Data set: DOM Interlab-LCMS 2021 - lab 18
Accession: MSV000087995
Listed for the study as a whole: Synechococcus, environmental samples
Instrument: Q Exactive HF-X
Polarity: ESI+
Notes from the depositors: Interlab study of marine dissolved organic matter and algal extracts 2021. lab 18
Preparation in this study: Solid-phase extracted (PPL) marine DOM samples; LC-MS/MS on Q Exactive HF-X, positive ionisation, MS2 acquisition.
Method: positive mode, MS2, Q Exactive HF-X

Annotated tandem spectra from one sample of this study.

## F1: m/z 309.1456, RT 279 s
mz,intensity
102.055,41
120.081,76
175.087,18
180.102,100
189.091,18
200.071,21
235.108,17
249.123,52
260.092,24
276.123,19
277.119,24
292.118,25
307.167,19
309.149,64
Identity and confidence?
Unassigned.

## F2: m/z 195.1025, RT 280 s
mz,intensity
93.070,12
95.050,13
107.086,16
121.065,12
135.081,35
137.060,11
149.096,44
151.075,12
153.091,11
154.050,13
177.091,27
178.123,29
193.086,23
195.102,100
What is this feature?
Likely formula C11H14O3 ([M+H]+, ion C11H15O3+). (p = 0.94)

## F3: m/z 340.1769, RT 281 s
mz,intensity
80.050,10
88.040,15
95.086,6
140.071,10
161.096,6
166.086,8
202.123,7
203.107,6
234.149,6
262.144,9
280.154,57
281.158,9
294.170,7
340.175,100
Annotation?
Likely formula C17H25NO6 ([M+H]+, ion C17H26NO6+). Class: Carboxylic acids and derivatives. (p = 0.88)

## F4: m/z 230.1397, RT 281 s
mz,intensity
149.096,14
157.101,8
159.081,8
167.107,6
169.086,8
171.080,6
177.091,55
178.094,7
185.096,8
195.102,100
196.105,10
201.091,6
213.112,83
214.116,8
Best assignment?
Likely formula C11H16O4 ([M+NH4]+, ion C11H20NO4+). (p = 0.98)

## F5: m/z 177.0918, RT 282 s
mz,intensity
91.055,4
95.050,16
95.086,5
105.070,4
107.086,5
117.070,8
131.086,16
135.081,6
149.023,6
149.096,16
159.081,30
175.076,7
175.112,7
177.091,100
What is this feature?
The ion is C11H13O2+. (p = 1.00) May be an in-source fragment of F2.
